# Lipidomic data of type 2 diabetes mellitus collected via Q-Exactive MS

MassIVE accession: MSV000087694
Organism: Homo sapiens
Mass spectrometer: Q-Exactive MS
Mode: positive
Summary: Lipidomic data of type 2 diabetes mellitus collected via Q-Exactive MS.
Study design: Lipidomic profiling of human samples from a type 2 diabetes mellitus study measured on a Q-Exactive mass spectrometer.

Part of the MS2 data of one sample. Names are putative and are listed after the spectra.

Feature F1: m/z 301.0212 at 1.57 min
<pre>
58.0658 ... 45
106.0653 ... 121
205.0236 ... 45
223.0338 ... 39
237.0497 ... 953 = C6H15NaO6P+ loss of C2HK
268.9946 ... 45
283.0100 ... 60
301.0211 ... 999 = C8H16KNaO6P+ (precursor)
</pre>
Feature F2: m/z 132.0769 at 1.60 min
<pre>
86.0970 ... 173
90.0555 ... 999 = C3H8NO2+ loss of CH2N2
132.0768 ... 640 = C4H10N3O2+ (precursor)
</pre>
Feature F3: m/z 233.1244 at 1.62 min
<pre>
70.0658 ... 243 = C4H8N+
71.0498 ... 70 = C4H7O+
76.0400 ... 61 = C2H6NO2+
85.0290 ... 350 = C4H5O2+
112.0872 ... 117 = C5H10N3+
114.0552 ... 120 = C5H8NO2+
128.0707 ... 309 = C6H10NO2+
141.0658 ... 65 = C6H9N2O2+ loss of C2H8N2O2
146.0812 ... 70 = C6H12NO3+ loss of C2H5N3O
173.0791 ... 56
173.0939 ... 53
174.0759 ... 267 = C7H12NO4+ loss of CH5N3
216.0975 ... 109
233.1244 ... 999 = C8H17N4O4+ (precursor)
</pre>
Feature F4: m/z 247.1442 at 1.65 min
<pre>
60.0816 ... 411 = C3H10N+ protonated trimethylamine
118.0652 ... 51 = C8H8N+ (*c1c[nH]c2ccccc12)
144.0808 ... 81 = C10H10N+
146.0600 ... 451 = C9H8NO+
188.0706 ... 999 = C11H10NO2+ (*C(Cc1c[nH]c2ccccc12)C(=O)O)
189.0739 ... 48
247.1435 ... 60 = C14H19N2O2+ (precursor)
</pre>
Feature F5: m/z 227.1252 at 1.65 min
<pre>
84.9603 ... 56
114.0664 ... 999 = C4H8N3O+
136.0505 ... 100 = C6H6N3O+ loss of C2H9N3O
150.0660 ... 48 = C7H8N3O+ loss of CH7N3O
168.0766 ... 199 = C7H10N3O2+ loss of CH5N3
182.0924 ... 79
196.0716 ... 65
</pre>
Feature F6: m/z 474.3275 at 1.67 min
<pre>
59.0500 ... 295 = C3H7O+
87.0447 ... 188 = C4H7O2+
89.0602 ... 999 = C4H9O2+
101.0602 ... 84 = C5H9O2+
103.0392 ... 65 = C4H7O3+
103.0757 ... 172 = C5H11O2+
114.0666 ... 158
133.0859 ... 450 = C6H13O3+
147.1017 ... 124 = C7H15O3+
177.1119 ... 122 = C8H17O4+
191.1280 ... 89 = C9H19O4+
215.1749 ... 60
457.3024 ... 276 = C21H45O10+ loss of NH3
474.3299 ... 101 = C21H48NO10+ (precursor)
</pre>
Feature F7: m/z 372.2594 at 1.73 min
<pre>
58.0660 ... 242
59.0500 ... 226 = C3H7O+
89.0603 ... 999 = C4H9O2+
103.0763 ... 115 = C5H11O2+
117.0548 ... 104 = C5H9O3+
120.0810 ... 316
133.0861 ... 529 = C6H13O3+
140.1432 ... 162
146.0600 ... 320
147.0638 ... 98
147.1015 ... 105 = C7H15O3+
178.0862 ... 421 = C10H12NO2+
179.0890 ... 124
355.2323 ... 433
</pre>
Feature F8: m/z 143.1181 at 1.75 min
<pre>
58.0659 ... 140 = C3H8N+ loss of C4H7NO
68.0502 ... 75 = C4H6N+ loss of C3H9NO
69.0706 ... 312 = C5H9+ loss of C2H6N2O
83.0610 ... 153 = C4H7N2+ loss of C3H8O
83.0861 ... 62 = C6H11+ loss of CH4N2O
84.0813 ... 555 = C5H10N+ loss of C2H5NO
84.9602 ... 89
87.0269 ... 213
96.0812 ... 203 = C6H10N+ loss of CH5NO
98.0604 ... 64 = C5H8NO+ loss of C2H7N
98.0968 ... 133 = C6H12N+ loss of CH3NO
104.0294 ... 90
126.0914 ... 419 = C7H12NO+ loss of NH3
143.1177 ... 999 = C7H15N2O+ (precursor)
</pre>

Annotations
F1 (301.0212): Ion formula C8H16KNaO6P+; adduct and structure open. Another ion of the same compound would help confirm this.
F2 (132.0769): Ion formula C4H10N3O2+; adduct and structure open.
F3 (233.1244): Likely formula C8H16N4O4 ([M+H]+, ion C8H17N4O4+). Likely class: Carboxylic acids and derivatives.
Ranked candidates for C8H16N4O4 [M+H]+: COC(=O)NC(CCCN=C(N)N)C(=O)O, p=0.23; NC(N)=NCCCC(NC(=O)CO)C(=O)O, p=0.03; something else, p=0.74
F4 (247.1442): Hypaphorine, C[N+](C)(C)C(Cc1c[nH]c2ccccc12)C(=O)O; C14H19N2O2, [M]+. No standard was run. Likely class: Carboxylic acids and derivatives.
Ranked candidates for C14H19N2O2 [M]+: Hypaphorine, C[N+](C)(C)C(Cc1c[nH]c2ccccc12)C(=O)O, p=0.91; something else, p=0.09
F5 (227.1252): Ion formula C8H15N6O2+; adduct and structure open.
F6 (474.3275): Likely formula C21H44O10 ([M+NH4]+, ion C21H48NO10+).
Ranked candidates for C21H44O10 [M+NH4]+: CCOCCOCCOCCOCCOCCOCCOCCOCCOCCOC, p=0.12; something else, p=0.88
F7 (372.2594): Ion formula C16H38NO8+; adduct and structure open.
F8 (143.1181): Ion formula C7H15N2O+; adduct and structure open.
